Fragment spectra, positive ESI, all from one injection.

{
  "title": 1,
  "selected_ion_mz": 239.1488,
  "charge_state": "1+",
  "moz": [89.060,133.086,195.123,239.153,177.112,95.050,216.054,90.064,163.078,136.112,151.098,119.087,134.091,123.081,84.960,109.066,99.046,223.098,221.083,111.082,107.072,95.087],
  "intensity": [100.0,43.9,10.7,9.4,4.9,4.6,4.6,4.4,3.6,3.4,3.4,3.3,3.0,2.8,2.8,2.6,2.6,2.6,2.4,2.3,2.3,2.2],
  "ann": ["C4H9O2+","C6H13O3+","C8H19O5+","","C8H17O4+","C6H7O+","","","","","","","","","","","","","","","",""]
}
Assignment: Composition C10H23O6+; not identified further. Class: Organooxygen compounds. Possibly formed in the source. Estimated probability 1.00. Eluted at 70 s.

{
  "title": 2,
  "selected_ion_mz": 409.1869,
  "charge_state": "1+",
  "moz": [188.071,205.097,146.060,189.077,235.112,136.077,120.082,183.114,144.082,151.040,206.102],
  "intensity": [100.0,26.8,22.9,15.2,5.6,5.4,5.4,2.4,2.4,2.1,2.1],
  "ann": ["C11H10NO2+","C11H13N2O2+","C9H8NO+","","C17H15O+","","","","","",""]
}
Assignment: Composition C22H25N4O4+; not identified further. Class: Indoles and derivatives. Estimated probability 0.99. Eluted at 70 s.
Chance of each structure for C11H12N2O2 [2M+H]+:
- 0.30 Tryptophan, NC(Cc1c[nH]c2ccccc12)C(=O)O
- 0.70 other

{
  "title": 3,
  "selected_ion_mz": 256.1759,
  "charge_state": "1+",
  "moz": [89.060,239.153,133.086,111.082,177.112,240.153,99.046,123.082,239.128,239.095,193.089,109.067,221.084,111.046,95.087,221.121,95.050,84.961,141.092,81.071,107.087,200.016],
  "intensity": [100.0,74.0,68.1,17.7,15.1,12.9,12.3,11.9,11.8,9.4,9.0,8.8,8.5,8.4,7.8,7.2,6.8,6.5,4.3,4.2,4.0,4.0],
  "ann": ["C4H9O2+","","C6H13O3+","","C8H17O4+","","","","","","","","","","","","","","","","",""]
}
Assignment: Composition C10H26NO6+; not identified further. Another ion of the same compound would help confirm this. Estimated probability 0.91. Eluted at 71 s.

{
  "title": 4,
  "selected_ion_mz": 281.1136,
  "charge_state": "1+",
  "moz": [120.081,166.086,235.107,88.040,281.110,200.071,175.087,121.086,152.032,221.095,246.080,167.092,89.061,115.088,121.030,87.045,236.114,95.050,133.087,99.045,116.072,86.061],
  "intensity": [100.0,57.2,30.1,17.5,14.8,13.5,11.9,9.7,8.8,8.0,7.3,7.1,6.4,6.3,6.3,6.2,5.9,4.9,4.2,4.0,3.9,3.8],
  "ann": ["C8H10N+","C9H12NO2+","C12H15N2O3+","C3H6NO2+","","C12H10NO2+","C10H11N2O+","","","","","","","","","","","","","","",""]
}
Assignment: Level 3: C13H16N2O5 | [M+H]+ | Asp-Phe or isomer | NC(CC(=O)O)C(O)=NC(Cc1ccccc1)C(=O)O. Belongs to Organic acids and derivatives / Carboxylic acids and derivatives. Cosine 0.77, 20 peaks. Eluted at 74 s.

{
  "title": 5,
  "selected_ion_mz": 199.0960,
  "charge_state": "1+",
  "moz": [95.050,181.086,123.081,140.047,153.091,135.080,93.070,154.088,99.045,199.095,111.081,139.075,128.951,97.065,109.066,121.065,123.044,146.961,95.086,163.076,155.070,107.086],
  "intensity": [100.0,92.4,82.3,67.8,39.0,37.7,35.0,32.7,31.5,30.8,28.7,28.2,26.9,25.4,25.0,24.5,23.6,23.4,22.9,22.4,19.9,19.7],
  "ann": ["C6H7O+","C10H13O3+","C8H11O+","C7H8O3+•","C9H13O2+","C9H11O+","C7H9+","","C5H7O2+","C10H15O4+ (precursor)","C7H11O+","C8H11O2+","","C6H9O+","","C8H9O+","C7H7O2+","","C7H11+","C10H11O2+","C8H11O3+","C8H11+"]
}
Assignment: Ion C10H15O4+, likely [M+H]+ of C10H14O4; structure open. Estimated probability 0.93. Eluted at 75 s.

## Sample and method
Listed for the study as a whole: Homo sapiens, environmental samples
Acquired on: Orbitrap (Q-Exactive)
Preparation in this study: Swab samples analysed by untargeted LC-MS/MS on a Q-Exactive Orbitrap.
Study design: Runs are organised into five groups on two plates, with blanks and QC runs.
Material: swab
